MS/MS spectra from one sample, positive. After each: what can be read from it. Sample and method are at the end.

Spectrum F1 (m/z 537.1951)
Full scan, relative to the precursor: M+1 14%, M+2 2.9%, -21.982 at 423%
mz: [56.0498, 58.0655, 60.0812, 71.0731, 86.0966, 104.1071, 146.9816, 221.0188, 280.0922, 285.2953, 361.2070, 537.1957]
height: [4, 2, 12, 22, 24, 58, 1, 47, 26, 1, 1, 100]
assignment: ["C3H6N+", null, "C3H10N+", null, "C5H12N+", "C5H14NO+", null, null, "C8H20NNaO6P+", null, null, "precursor"]
Identity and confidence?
Ion formula C16H40N2NaO12P2+; adduct and structure open. Class: Glycerophospholipids. RT 13.4 min. Collision energy 53.
Structure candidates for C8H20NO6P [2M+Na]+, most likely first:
0.30 Glycero-3-phosphocholine, C[N+](C)(C)CCOP(=O)([O-])OCC(O)CO
0.70 other

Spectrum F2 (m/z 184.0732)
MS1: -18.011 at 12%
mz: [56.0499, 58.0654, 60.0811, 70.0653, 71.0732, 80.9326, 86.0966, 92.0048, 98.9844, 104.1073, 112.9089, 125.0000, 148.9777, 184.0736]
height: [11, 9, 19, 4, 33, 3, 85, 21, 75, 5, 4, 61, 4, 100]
assignment: ["C3H6N+ (C2H9O4P lost)", "C3H8N+ (C2H7O4P lost)", "C3H10N+ (C2H5O4P lost)", "C4H8N+ (CH7O4P lost)", null, null, "C5H12N+ (H3PO4 lost)", null, "H4O4P+ (C5H11N lost)", "C5H14NO+ (HPO3 lost)", null, "C2H6O4P+ (C3H9N lost)", null, "precursor"]
What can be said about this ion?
Ion formula C5H15NO4P+; adduct and structure open. RT 13.5 min. Collision energy 53.

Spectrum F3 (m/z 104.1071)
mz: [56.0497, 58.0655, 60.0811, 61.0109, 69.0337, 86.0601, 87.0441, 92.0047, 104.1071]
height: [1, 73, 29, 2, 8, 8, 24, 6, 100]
assignment: [null, "C3H8N+ dimethyliminium", "C3H10N+ protonated trimethylamine", null, null, null, null, null, "precursor"]
Identity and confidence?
C5H14NO, seen as [M]+; assigned to Choline, C[N+](C)(C)CCO. Class: Organonitrogen compounds. RT 13.5 min. Collision energy 53.
Structure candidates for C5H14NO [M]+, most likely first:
0.94 Choline, C[N+](C)(C)CCO
0.06 other

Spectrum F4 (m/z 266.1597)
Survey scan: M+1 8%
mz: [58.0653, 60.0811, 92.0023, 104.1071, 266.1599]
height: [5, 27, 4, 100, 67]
assignment: ["C3H8N+", "C3H10N+", null, "C5H14NO+ (C6H10O5 lost)", "precursor"]
Best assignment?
Ion formula C11H24NO6+; adduct and structure open. Class: Organooxygen compounds. RT 13.6 min. Collision energy 53.

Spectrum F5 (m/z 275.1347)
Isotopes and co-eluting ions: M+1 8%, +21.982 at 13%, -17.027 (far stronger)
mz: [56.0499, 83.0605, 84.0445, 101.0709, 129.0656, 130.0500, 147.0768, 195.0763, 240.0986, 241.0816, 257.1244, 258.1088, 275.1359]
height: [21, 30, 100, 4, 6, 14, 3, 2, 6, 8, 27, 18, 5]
assignment: ["C3H6N+", "C4H7N2+ (C6H12N2O5 lost)", "C4H6NO+ (C6H13N3O4 lost)", null, "C5H9N2O2+ (C5H10N2O3 lost)", "C5H8NO3+ (C5H11N3O2 lost)", null, null, "C10H14N3O4+ (H2O + NH3 lost)", null, "C10H17N4O4+ (H2O lost)", "C10H16N3O5+ (NH3 lost)", "precursor"]
What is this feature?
C10H19N4O5+; most likely C10H18N4O5 as [M+H]+. No structure assigned. Class: Carboxylic acids and derivatives. RT 13.7 min. Collision energy 53.
Structure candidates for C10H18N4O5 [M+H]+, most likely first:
0.18 H-Gln-Gln-OH, NC(=O)CCC(N)C(=O)NC(CCC(N)=O)C(=O)O
0.03 Glutaminyl-Gamma-glutamate, NC(=O)CCC(N)C(=O)NC(=O)CCC(N)C(=O)O
0.79 other

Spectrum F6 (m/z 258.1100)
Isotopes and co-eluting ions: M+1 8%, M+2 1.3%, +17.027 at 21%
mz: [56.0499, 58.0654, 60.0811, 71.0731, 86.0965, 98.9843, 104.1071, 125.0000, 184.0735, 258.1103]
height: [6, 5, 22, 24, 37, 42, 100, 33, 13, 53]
assignment: ["C3H6N+", "C3H8N+ dimethyliminium", "C3H10N+ protonated trimethylamine", null, "C5H12N+ (C3H9O6P lost)", "H4O4P+ (C8H17NO2 lost)", "C5H14NO+ choline", "C2H6O4P+ (C6H15NO2 lost)", "C5H15NO4P+ phosphocholine head group", "precursor"]
What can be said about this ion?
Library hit: Glycero-3-phosphocholine; C8H21NO6P; [M]+; OC(CO)COP(=O)(O)OCC[N+](C)(C)C. Belongs to Lipids and lipid-like molecules > Glycerophospholipids. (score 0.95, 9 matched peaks). RT 13.7 min. Collision energy 53.

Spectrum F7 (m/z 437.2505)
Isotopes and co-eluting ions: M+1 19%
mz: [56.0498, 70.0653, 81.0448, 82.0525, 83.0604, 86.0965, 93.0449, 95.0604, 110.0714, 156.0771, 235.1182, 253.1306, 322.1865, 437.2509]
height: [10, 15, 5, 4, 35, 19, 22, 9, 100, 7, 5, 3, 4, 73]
assignment: ["C3H6N+", "C4H8N+", "C4H5N2+", null, "C4H7N2+", "C5H12N+", "C5H5N2+", "C5H7N2+", "C5H8N3+", "C6H10N3O2+", null, null, null, "precursor"]
Identity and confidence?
C20H33N6O5+; most likely C20H32N6O5 as [M+H]+. No structure assigned. Class: Polypeptides. RT 13.8 min. Collision energy 53.
Structure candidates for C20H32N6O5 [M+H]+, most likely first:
0.09 CC(C)CC(N)C(=O)NC(C)C(=O)NC(Cc1cnc[nH]1)C(=O)N1CCCC1C(=O)O (in silico)
0.04 CCC(C)C(N)C(=O)NC(C)C(=O)NC(Cc1cnc[nH]1)C(=O)N1CCCC1C(=O)O (in silico)
0.87 other

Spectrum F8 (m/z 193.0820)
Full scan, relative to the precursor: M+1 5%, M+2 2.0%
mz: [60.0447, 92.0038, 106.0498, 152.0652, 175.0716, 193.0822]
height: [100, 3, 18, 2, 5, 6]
assignment: ["C2H6NO+ (C4H7NO4 lost)", null, "C3H8NO3+ (C3H5NO2 lost)", null, "C6H11N2O4+ (H2O lost)", "precursor"]
What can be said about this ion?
Ion formula C6H13N2O5+; adduct and structure open. Class: Carboxylic acids and derivatives. Possibly formed in the source. RT 13.9 min. Collision energy 53.

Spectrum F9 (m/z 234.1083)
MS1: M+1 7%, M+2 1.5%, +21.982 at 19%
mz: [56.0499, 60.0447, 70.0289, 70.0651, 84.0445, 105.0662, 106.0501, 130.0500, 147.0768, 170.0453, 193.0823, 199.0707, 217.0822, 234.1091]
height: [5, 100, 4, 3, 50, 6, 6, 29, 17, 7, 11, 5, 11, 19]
assignment: ["C3H6N+ (C5H10N2O5 lost)", "C2H6NO+ (C6H10N2O4 lost)", "C3H4NO+ (C5H12N2O4 lost)", null, "C4H6NO+ (C4H10N2O4 lost)", "C3H9N2O2+ (C5H7NO3 lost)", "C3H8NO3+ (C5H8N2O2 lost)", "C5H8NO3+ (C3H8N2O2 lost)", "C5H11N2O3+ (C3H5NO2 lost)", "C7H8NO4+ (CH8N2O lost)", "C6H13N2O5+ (C2H3N lost)", "C8H11N2O4+ (H2O + NH3 lost)", "C8H13N2O5+ (NH3 lost)", "precursor"]
Which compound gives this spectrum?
C8H16N3O5+; most likely C8H15N3O5 as [M+H]+. No structure assigned. Class: Carboxylic acids and derivatives. RT 13.9 min. Collision energy 53.
Structure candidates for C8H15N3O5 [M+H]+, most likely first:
0.31 Ser-Gln, NC(=O)CCC(NC(=O)C(N)CO)C(=O)O
0.04 Serinyl-Gamma-glutamate, NC(CCC(=O)NC(=O)C(N)CO)C(=O)O
0.65 other

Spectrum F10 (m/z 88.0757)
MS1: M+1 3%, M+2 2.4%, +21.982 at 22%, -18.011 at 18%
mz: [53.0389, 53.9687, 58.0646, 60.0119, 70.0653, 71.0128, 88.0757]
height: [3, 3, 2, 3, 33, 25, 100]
assignment: ["C4H5+ (H2O + NH3 lost)", null, "C3H8N+ (CH2O lost)", null, "C4H8N+ (H2O lost)", null, "precursor"]
Identity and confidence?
C4H10NO+; most likely C4H9NO as [M+H]+. No structure assigned. RT 14.1 min. Collision energy 53.
Structure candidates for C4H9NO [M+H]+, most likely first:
0.15 2-(1-Aziridinyl)ethanol, OCCN1CC1
0.06 pyrrolidin-3-ol, OC1CCNC1
0.06 Morpholine, C1COCCN1
0.04 3-aminobutan-2-one, CC(=O)C(C)N
0.69 other

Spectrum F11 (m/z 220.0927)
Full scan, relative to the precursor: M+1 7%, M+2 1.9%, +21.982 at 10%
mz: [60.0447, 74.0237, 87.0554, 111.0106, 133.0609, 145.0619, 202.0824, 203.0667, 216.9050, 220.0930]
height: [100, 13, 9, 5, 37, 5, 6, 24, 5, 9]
assignment: ["C2H6NO+ (C5H8N2O4 lost)", "C2H4NO2+ (C5H10N2O3 lost)", "C3H7N2O+ (C4H7NO4 lost)", null, "C4H9N2O3+ (C3H5NO2 lost)", "C5H9N2O3+ (C2H5NO2 lost)", "C7H12N3O4+ (H2O lost)", "C7H11N2O5+ (NH3 lost)", null, "precursor"]
Annotation?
C7H14N3O5+; most likely C7H13N3O5 as [M+H]+. No structure assigned. Class: Carboxylic acids and derivatives. RT 14.2 min. Collision energy 53.
Structure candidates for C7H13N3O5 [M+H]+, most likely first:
0.48 Ser-Asn, NC(=O)CC(NC(=O)C(N)CO)C(=O)O
0.52 other

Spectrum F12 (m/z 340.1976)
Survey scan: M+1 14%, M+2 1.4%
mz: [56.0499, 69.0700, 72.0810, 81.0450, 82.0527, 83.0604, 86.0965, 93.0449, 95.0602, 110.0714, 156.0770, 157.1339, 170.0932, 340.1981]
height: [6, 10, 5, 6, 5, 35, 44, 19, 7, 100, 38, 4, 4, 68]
assignment: ["C3H6N+", "C5H9+", "C4H10N+", "C4H5N2+", null, "C4H7N2+", "C5H12N+", "C5H5N2+", "C5H7N2+", "C5H8N3+", "C6H10N3O2+ (C9H16N2O2 lost)", "C8H17N2O+ (C7H9N3O3 lost)", null, "precursor"]
What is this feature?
C15H26N5O4+; most likely C15H25N5O4 as [M+H]+. No structure assigned. Class: Polypeptides. RT 14.4 min. Collision energy 53.
Structure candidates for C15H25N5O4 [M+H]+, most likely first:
0.46 CCC(C)C(NC(=O)C(C)N)C(=O)NC(Cc1cnc[nH]1)C(=O)O
0.05 CC(C)CC(NC(=O)C(C)N)C(=O)NC(Cc1cnc[nH]1)C(=O)O
0.49 other

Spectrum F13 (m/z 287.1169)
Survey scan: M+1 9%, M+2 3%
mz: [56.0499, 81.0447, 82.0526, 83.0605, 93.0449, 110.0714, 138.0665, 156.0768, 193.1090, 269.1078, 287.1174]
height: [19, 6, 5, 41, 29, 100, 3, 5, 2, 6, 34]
assignment: ["C3H6N+", "C4H5N2+", null, "C4H7N2+", "C5H5N2+ (C6H14N2O3S lost)", "C5H8N3+ (C6H11NO3S lost)", null, "C6H10N3O2+ (C5H9NOS lost)", null, "C11H17N4O2S+ (H2O lost)", "precursor"]
What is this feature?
C11H19N4O3S+; most likely C11H18N4O3S as [M+H]+. No structure assigned. Class: Carboxylic acids and derivatives. RT 14.4 min. Collision energy 53.
Structure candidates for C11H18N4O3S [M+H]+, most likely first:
0.30 Histidylmethionine, CSCCC(NC(=O)C(N)Cc1c[nH]cn1)C(=O)O
0.05 methionylhistidine, CSCCC(N)C(=O)NC(Cc1cnc[nH]1)C(=O)O
0.65 other

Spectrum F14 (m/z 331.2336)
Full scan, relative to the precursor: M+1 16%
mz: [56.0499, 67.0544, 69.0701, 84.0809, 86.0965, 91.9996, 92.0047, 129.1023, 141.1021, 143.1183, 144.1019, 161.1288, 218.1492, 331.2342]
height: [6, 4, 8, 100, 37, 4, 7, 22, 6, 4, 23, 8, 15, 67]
assignment: ["C3H6N+", null, "C5H9+", "C5H10N+", "C5H12N+", null, null, "C6H13N2O+", "C7H13N2O+ (C8H18N2O3 lost)", null, "C7H14NO2+ (C8H17N3O2 lost)", "C7H17N2O2+ (C8H14N2O2 lost)", "C9H20N3O3+ (C6H11NO lost)", "precursor"]
Annotation?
C15H31N4O4+; most likely C15H30N4O4 as [M+H]+. No structure assigned. Class: Polypeptides. RT 14.4 min. Collision energy 53.

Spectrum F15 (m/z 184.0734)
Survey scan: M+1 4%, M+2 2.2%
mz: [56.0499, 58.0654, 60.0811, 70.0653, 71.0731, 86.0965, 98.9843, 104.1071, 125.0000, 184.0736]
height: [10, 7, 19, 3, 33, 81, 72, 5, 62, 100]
assignment: ["C3H6N+ (C2H9O4P lost)", "C3H8N+ (C2H7O4P lost)", "C3H10N+ (C2H5O4P lost)", null, null, "C5H12N+ (H3PO4 lost)", "H4O4P+ (C5H11N lost)", "C5H14NO+ (HPO3 lost)", "C2H6O4P+ (C3H9N lost)", "precursor"]
Identity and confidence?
Ion formula C5H15NO4P+; adduct and structure open. RT 14.5 min. Collision energy 53.

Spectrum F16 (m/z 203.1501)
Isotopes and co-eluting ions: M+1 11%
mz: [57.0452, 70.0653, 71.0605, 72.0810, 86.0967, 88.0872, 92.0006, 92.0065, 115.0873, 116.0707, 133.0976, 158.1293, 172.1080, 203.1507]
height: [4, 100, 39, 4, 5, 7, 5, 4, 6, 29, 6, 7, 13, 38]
assignment: ["C2H5N2+ (C6H14N2O2 lost)", "C4H8N+ (C4H11N3O2 lost)", "C3H7N2+ (C5H12N2O2 lost)", "C4H10N+ (C4H9N3O2 lost)", null, "C3H10N3+ (C5H9NO2 lost)", null, null, "C5H11N2O+ (C3H8N2O lost)", "C5H10NO2+ from *CCCC(N)C(=O)O", "C5H13N2O2+ from *NCCCC(N)C(=O)O", "C7H16N3O+ (CH3NO lost)", "C7H14N3O2+ (CH5N lost)", "precursor"]
Annotation?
Neutral formula C8H18N4O2 ([M+H]+); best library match Symmetric dimethylarginine, SMILES OC(=O)C(N)CCCNC(=NC)NC. Compound class: Organic acids and derivatives > Carboxylic acids and derivatives. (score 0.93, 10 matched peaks). RT 14.7 min. Collision energy 53.

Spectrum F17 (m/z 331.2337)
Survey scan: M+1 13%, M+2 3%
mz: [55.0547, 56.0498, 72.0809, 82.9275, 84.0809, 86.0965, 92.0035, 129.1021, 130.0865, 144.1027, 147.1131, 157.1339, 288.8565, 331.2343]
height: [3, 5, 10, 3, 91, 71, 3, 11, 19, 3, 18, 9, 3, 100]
assignment: [null, "C3H6N+", "C4H10N+", null, "C5H10N+", "C5H12N+", null, "C6H13N2O+", "C6H12NO2+", null, "C6H15N2O2+ (C9H16N2O2 lost)", "C8H17N2O+ (C7H14N2O3 lost)", null, "precursor"]
Identity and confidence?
C15H31N4O4+; most likely C15H30N4O4 as [M+H]+. No structure assigned. Class: Polypeptides. RT 14.9 min. Collision energy 53.

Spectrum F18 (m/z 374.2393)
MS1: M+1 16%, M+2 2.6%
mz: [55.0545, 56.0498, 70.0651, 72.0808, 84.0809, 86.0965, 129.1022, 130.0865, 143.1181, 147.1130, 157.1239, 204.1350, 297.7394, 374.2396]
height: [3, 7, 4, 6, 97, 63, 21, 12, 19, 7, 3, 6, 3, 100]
assignment: [null, "C3H6N+", null, "C4H10N+", "C5H10N+", "C5H12N+", "C6H13N2O+", "C6H12NO2+", "C7H15N2O+", "C6H15N2O2+", null, "C8H18N3O3+ (C8H14N2O2 lost)", null, "precursor"]
What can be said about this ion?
C16H32N5O5+; most likely C16H31N5O5 as [M+H]+. No structure assigned. Class: Polypeptides. RT 14.9 min. Collision energy 53.
Structure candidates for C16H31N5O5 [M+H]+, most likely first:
0.19 CC(C)CC(NC(=O)CN)C(=O)NCC(=O)NC(CCCCN)C(=O)O (in silico)
0.81 other

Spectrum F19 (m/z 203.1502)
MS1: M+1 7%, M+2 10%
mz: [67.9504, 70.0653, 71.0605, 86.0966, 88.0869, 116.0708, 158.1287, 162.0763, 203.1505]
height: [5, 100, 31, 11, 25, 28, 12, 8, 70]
assignment: [null, "C4H8N+ (C4H11N3O2 lost)", "C3H7N2+ (C5H12N2O2 lost)", "C5H12N+ (C3H7N3O2 lost)", "C3H10N3+ (C5H9NO2 lost)", "C5H10NO2+ (C3H9N3 lost)", "C7H16N3O+ (CH3NO lost)", null, "precursor"]
What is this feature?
C8H19N4O2+; most likely C8H18N4O2 as [M+H]+. No structure assigned. Class: Carboxylic acids and derivatives. RT 15.0 min. Collision energy 53.

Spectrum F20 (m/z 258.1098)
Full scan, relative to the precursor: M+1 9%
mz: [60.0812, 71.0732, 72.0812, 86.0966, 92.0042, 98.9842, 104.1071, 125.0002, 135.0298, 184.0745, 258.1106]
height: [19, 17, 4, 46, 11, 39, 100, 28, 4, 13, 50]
assignment: ["C3H10N+ (C5H11O6P lost)", null, null, "C5H12N+ (C3H9O6P lost)", null, "H4O4P+ (C8H17NO2 lost)", "C5H14NO+ (C3H7O5P lost)", "C2H6O4P+ (C6H15NO2 lost)", null, "C5H15NO4P+ (C3H6O2 lost)", "precursor"]
Best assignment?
Level 2: Glycero-3-phosphocholine | C8H20NO6P | [M+H]+ | C[N+](C)(C)CCOP(=O)([O-])OCC(O)CO. Class: Lipids and lipid-like molecules / Glycerophospholipids. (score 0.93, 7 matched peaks). RT 15.1 min. Collision energy 53.

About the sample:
Source: Mus musculus
Instrument: Thermo Q Exactive Orbitrap
Material: duodenum intestinal content
This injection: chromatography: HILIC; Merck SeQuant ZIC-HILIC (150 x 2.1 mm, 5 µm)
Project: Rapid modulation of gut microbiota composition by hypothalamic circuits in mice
